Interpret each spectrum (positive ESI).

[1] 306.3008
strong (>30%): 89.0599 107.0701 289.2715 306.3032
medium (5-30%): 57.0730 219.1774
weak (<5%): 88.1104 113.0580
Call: C17H40NO3+; most likely C17H36O3 as [M+NH4]+. No structure assigned. Class: Organooxygen compounds. Confidence 0.95. RT 140 s.
Candidates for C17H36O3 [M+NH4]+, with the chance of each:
- 2-(2-tridecoxyethoxy)ethanol, CCCCCCCCCCCCCOCCOCCO: 0.44
- 2-[2-(11-methyldodecoxy)ethoxy]ethanol, CC(C)CCCCCCCCCCOCCOCCO: 0.03
- none of these: 0.53
Fragment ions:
- 306.3032 precursor
- 289.2715 C17H37O3+ loss of NH3
- 107.0701 C4H11O3+

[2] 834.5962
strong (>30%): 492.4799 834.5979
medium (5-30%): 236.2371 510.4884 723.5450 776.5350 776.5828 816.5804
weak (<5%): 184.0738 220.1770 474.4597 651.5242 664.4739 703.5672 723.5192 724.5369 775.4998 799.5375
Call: C44H84NO13+; most likely C44H83NO13 as [M+H]+. No structure assigned. Class: Sphingolipids. Confidence 0.96. RT 314 s.
Fragment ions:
- 834.5979 precursor
- 816.5804 C44H82NO12+ loss of H2O
- 776.5828 C42H82NO11+ loss of C2H2O2
- 724.5369 C41H74NO9+
- 723.5192 C38H75O12+
- 703.5672 C40H79O9+
- 510.4884 C32H64NO3+
- 492.4799 C32H62NO2+
- 236.2371 C16H30N+
- 184.0738 C9H12O4+•

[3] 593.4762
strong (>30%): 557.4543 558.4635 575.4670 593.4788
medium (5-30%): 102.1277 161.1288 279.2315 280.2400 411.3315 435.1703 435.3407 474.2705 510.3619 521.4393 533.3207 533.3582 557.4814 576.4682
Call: Composition C36H65O6+; not identified further. Confidence 0.94. RT 117 s.
Fragment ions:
- 593.4788 precursor
- 575.4670 C36H63O5+ loss of H2O
- 558.4635 C36H62O4+•
- 557.4543 C36H61O4+ loss of 2 H2O
- 279.2315 C18H31O2+

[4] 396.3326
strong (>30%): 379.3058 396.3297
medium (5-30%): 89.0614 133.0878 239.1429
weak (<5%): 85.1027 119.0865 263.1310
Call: C20H46NO6+; most likely C20H42O6 as [M+NH4]+. No structure assigned. Class: Organooxygen compounds. Confidence 0.95. RT 72 s.
Candidates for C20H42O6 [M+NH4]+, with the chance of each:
- 2-[2-[2-[2-(2-decoxyethoxy)ethoxy]ethoxy]ethoxy]ethanol, CCCCCCCCCCOCCOCCOCCOCCOCCO: 0.35
- CC(C)CCCCCCCOCCOCCOCCOCCOCCO: 0.11
- CCCCCCC(C)CCOCCOCCOCCOCCOCCO: 0.05
- CCCCC(C)CCCCOCCOCCOCCOCCOCCO: 0.05
- CCCCCCCC(C)COCCOCCOCCOCCOCCO: 0.05
- none of these: 0.39
Fragment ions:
- 396.3297 precursor
- 379.3058 C20H43O6+ loss of NH3
- 119.0865 C9H11+

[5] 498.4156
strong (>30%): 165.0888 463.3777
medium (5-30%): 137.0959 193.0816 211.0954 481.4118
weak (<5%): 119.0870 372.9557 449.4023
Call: C29H56NO5+; most likely C29H52O5 as [M+NH4]+. No structure assigned. Confidence 0.97. RT 328 s.
Fragment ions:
- 463.3777 C29H51O4+ loss of H2O + NH3
- 211.0954 C11H15O4+
- 137.0959 C9H13O+

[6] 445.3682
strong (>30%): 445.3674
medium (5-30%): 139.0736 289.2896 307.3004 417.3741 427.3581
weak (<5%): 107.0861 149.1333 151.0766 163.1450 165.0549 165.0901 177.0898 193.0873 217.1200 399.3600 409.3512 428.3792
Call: Composition C29H49O3+; not identified further. Confidence 0.98. RT 355 s.
Fragment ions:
- 445.3674 precursor
- 427.3581 C29H47O2+ loss of H2O
- 417.3741 C28H49O2+ loss of CO
- 399.3600 C28H47O+ loss of CH2O2
- 307.3004 C21H39O+
- 289.2896 C21H37+
- 177.0898 C11H13O2+
- 165.0901 C10H13O2+
- 165.0549 C9H9O3+
- 149.1333 C11H17+
- 107.0861 C8H11+

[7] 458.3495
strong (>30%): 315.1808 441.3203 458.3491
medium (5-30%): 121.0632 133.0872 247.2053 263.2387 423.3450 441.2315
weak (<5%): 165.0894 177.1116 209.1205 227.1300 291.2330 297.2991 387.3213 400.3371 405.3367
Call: C25H48NO6+; most likely C25H44O6 as [M+NH4]+. No structure assigned. Class: Benzene and substituted derivatives. Confidence 0.95. RT 90 s.
Candidates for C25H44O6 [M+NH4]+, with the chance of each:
- CCCCCCC(C)(C)c1ccc(OCCOCCOCCOCCOCCO)cc1: 0.50
- CCCCCCCCCc1ccc(OCCOCCOCCOCCOCCO)cc1: 0.06
- CCC(C)CCC(CC)c1ccc(OCCOCCOCCOCCOCCO)cc1: 0.04
- CCCCCC(C)(CC)c1ccc(OCCOCCOCCOCCOCCO)cc1: 0.04
- none of these: 0.36
Fragment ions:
- 458.3491 precursor
- 441.3203 C25H45O6+ loss of NH3
- 315.1808 C16H27O6+
- 247.2053 C17H27O+
- 165.0894 C10H13O2+

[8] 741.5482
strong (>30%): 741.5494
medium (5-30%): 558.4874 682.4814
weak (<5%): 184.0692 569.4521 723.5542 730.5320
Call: C39H79N2NaO7P+; most likely C39H79N2O7P as [M+Na]+. No structure assigned. Class: Sphingolipids. Confidence 0.96. RT 335 s.
Fragment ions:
- 741.5494 precursor
- 682.4814 C36H70NNaO7P+ loss of C3H9N

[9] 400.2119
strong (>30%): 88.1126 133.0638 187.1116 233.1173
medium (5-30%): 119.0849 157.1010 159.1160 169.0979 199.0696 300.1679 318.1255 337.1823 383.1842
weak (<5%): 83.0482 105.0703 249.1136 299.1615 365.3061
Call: Composition C23H30NO5+; not identified further. Confidence 0.99. RT 65 s.
Fragment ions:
- 383.1842 C23H27O5+ loss of NH3
- 233.1173 C14H17O3+
- 187.1116 C13H15O+
- 159.1160 C12H15+
- 157.1010 C12H13+
- 133.0638 C9H9O+
- 119.0849 C9H11+
- 83.0482 C5H7O+

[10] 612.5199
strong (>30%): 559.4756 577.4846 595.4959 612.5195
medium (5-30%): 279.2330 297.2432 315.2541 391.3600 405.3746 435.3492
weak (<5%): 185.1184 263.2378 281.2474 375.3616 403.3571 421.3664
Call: Composition C36H70NO6+; not identified further. Confidence 0.95. RT 151 s.
Fragment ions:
- 612.5195 precursor
- 595.4959 C36H67O6+ loss of NH3
- 577.4846 C36H65O5+ loss of H2O + NH3
- 421.3664 C27H49O3+
- 405.3746 C27H49O2+
- 315.2541 C18H35O4+
- 297.2432 C18H33O3+
- 279.2330 C18H31O2+

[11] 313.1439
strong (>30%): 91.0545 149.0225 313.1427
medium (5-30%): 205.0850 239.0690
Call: Composition C19H21O4+; not identified further. Class: Benzene and substituted derivatives. Confidence 1.00. RT 64 s.
Fragment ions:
- 313.1427 precursor
- 239.0690 C15H11O3+ loss of C4H10O
- 205.0850 C12H13O3+
- 149.0225 C8H5O3+
- 91.0545 C7H7+

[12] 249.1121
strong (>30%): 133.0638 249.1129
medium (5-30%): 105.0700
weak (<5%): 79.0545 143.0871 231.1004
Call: Composition C14H17O4+; not identified further. Confidence 1.00. RT 74 s.
Fragment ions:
- 249.1129 precursor
- 231.1004 C14H15O3+ loss of H2O
- 133.0638 C9H9O+
- 105.0700 C8H9+

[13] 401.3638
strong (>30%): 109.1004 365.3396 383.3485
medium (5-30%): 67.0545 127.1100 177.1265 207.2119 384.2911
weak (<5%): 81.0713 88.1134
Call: C24H49O4+; most likely C24H48O4 as [M+H]+. No structure assigned. Class: Fatty Acyls. Confidence 0.98. RT 217 s.
Fragment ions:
- 383.3485 C24H47O3+ loss of H2O
- 365.3396 C24H45O2+ loss of 2 H2O
- 177.1265 C12H17O+
- 109.1004 C8H13+
- 67.0545 C5H7+

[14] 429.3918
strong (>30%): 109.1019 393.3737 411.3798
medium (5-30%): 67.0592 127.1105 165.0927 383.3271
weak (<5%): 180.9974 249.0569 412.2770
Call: C26H53O4+; most likely C26H52O4 as [M+H]+. No structure assigned. Confidence 0.99. RT 276 s.
Fragment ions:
- 411.3798 C26H51O3+ loss of H2O
- 393.3737 C26H49O2+ loss of 2 H2O
- 127.1105 C8H15O+
- 109.1019 C8H13+

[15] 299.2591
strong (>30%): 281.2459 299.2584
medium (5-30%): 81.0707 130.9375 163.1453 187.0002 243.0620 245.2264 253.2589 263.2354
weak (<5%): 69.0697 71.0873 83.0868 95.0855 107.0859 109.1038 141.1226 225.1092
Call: C18H35O3+; most likely C18H34O3 as [M+H]+. No structure assigned. Confidence 0.96. RT 61 s.
Candidates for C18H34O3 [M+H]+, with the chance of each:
- 10-Oxooctadecanoic acid, CCCCCCCCC(=O)CCCCCCCCC(=O)O: 0.16
- FA 18:1+1O, CCCCCCCCC1OC1CCCCCCCC(=O)O: 0.07
- 9-Oxooctadecanoic acid, CCCCCCCCCC(=O)CCCCCCCC(=O)O: 0.04
- 8-oxo-octadecanoic acid, CCCCCCCCCCC(=O)CCCCCCC(=O)O: 0.04
- none of these: 0.69
Fragment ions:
- 299.2584 precursor
- 281.2459 C18H33O2+ loss of H2O
- 263.2354 C18H31O+ loss of 2 H2O
- 245.2264 C18H29+ loss of 3 H2O
- 95.0855 C7H11+
- 81.0707 C6H9+
- 69.0697 C5H9+

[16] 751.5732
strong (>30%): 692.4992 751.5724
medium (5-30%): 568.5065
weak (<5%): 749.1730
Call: Composition C41H81N2NaO6P+; not identified further. Confidence 0.98. RT 359 s.
Fragment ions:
- 751.5724 precursor
- 692.4992 C38H72NNaO6P+ loss of C3H9N

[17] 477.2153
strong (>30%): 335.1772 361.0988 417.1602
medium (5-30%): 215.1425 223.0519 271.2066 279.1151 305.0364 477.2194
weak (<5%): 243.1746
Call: Not annotated. RT 276 s.

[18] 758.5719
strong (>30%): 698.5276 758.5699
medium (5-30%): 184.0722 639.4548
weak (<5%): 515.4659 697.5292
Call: Lipid PC 34:2 (C42H80NO8P, [M+H]+); chains and positions are not fixed. Confidence 0.97. RT 306 s.
Fragment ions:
- 758.5699 precursor
- 698.5276 C40H75O7P+•
- 515.4659 C31H63O5+
- 184.0722 C5H15NO4P+

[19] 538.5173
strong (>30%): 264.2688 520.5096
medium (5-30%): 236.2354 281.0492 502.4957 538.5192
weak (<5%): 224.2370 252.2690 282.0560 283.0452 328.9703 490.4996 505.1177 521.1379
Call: [M+H]+ of C34H67NO3. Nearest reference: Cer 34:1;O2; the fit is partial. Sum composition; the individual chains are not resolved. Compound class: ceramide. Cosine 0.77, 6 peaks. RT 411 s.
Fragment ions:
- 538.5192 precursor
- 520.5096 C34H66NO2+ loss of H2O
- 502.4957 C34H64NO+ loss of 2 H2O
- 490.4996 C33H64NO+ loss of CH4O2
- 264.2688 C18H34N+
- 252.2690 C17H34N+

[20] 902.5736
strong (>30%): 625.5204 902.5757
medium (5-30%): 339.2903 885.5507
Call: Composition C47H85NO13P+; not identified further. Class: Glycerophospholipids. Confidence 1.00. RT 324 s.
Fragment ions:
- 902.5757 precursor
- 885.5507 C47H82O13P+ loss of NH3
- 339.2903 C21H39O3+

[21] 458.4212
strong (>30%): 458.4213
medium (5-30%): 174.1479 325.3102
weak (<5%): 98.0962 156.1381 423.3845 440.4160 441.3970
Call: Composition C27H56NO4+; not identified further. Class: Fatty Acyls. Confidence 0.99. RT 310 s.
Fragment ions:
- 458.4213 precursor
- 423.3845 C27H51O3+ loss of H2O + NH3
- 325.3102 C21H41O2+
- 174.1479 C9H20NO2+
- 156.1381 C9H18NO+
- 98.0962 C6H12N+

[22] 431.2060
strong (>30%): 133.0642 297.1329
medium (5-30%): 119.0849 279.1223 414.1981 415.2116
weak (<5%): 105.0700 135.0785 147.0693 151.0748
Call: C24H31O7+; most likely C24H30O7 as [M+H]+. No structure assigned. Confidence 0.97. RT 36 s.
Fragment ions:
- 297.1329 C15H21O6+
- 279.1223 C15H19O5+
- 133.0642 C9H9O+
- 119.0849 C9H11+
- 105.0700 C8H9+

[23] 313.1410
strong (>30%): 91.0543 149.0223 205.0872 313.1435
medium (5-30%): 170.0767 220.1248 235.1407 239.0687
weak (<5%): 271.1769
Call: Benzyl butyl phthalate, CCCCOC(=O)c1ccccc1C(=O)OCc1ccccc1 or a close isomer (C19H20O4, [M+H]+). Confidence 0.93. RT 115 s.
Candidates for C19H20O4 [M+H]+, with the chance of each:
- Benzyl butyl phthalate, CCCCOC(=O)c1ccccc1C(=O)OCc1ccccc1: 0.45
- none of these: 0.55
Fragment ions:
- 313.1435 precursor
- 239.0687 C15H11O3+ loss of C4H10O
- 220.1248 C17H16+•
- 149.0223 C8H5O3+
- 91.0543 C7H7+

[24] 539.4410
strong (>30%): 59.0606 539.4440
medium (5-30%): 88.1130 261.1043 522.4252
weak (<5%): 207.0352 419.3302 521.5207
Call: Composition C31H59N2O5+; not identified further. Another ion of the same compound would help confirm this. Confidence 0.95. RT 328 s.
Fragment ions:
- 539.4440 precursor
- 88.1130 C5H14N+
- 59.0606 C2H7N2+

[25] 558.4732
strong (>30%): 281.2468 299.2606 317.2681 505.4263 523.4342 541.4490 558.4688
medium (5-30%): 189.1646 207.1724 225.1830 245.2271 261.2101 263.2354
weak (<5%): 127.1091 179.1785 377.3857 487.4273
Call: Ion formula probably C32H64NO6+. Confidence 0.89. RT 113 s.
Fragment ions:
- 558.4688 precursor
- 541.4490 C32H61O6+ loss of NH3
- 523.4342 C32H59O5+ loss of H2O + NH3
- 505.4263 C32H57O4+ loss of 2 H2O + NH3
- 317.2681 C18H37O4+
- 299.2606 C21H33N+•
- 281.2468 C18H33O2+
- 263.2354 C18H31O+
- 245.2271 C18H29+
- 225.1830 C14H25O2+
- 207.1724 C14H23O+
- 189.1646 C14H21+

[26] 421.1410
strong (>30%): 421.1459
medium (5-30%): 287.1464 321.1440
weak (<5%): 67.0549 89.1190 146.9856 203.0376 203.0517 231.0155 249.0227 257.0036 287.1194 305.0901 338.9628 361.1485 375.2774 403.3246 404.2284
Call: Unassigned. RT 67 s.

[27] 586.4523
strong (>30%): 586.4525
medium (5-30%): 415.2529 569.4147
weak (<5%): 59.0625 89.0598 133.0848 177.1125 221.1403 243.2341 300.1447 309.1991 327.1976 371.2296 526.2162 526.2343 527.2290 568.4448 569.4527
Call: C29H64NO10+; most likely C29H60O10 as [M+NH4]+. No structure assigned. Class: Organooxygen compounds. Confidence 0.93. RT 78 s.
Candidates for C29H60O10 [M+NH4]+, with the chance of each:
- CCCCCCCCCCCOCCOCCOCCOCCOCCOCCOCCOCCOCCO: 0.24
- CCCCCCCCCC(C)OCCOCCOCCOCCOCCOCCOCCOCCOCCO (in silico): 0.05
- none of these: 0.71
Fragment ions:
- 586.4525 precursor
- 568.4448 C29H62NO9+ loss of H2O
- 415.2529 C18H39O10+
- 371.2296 C16H35O9+
- 177.1125 C8H17O4+
- 133.0848 C6H13O3+
- 89.0598 C4H9O2+

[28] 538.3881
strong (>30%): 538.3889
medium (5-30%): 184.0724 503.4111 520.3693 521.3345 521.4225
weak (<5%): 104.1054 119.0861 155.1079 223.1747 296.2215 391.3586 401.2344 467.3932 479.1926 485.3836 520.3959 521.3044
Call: LPC 19:0, C27H56NO7P, [M+H]+; lysophosphatidylcholine by its class-specific fragments. Branching and the place of the chain on the backbone are not determined. RT 158 s.
Fragment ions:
- 538.3889 precursor
- 391.3586 C26H47O2+
- 184.0724 C5H15NO4P+
- 119.0861 C9H11+

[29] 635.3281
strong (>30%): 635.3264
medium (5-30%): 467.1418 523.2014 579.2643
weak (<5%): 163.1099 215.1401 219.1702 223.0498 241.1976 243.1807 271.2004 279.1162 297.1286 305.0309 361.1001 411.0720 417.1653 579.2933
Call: No annotation. RT 223 s.

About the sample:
Source: Homo sapiens
Material: plasma
Method: reversed-phase LC-MS QTOF positive mode
Clinical group: Pre-diabetic
Neuropathy: Neuropathy
Data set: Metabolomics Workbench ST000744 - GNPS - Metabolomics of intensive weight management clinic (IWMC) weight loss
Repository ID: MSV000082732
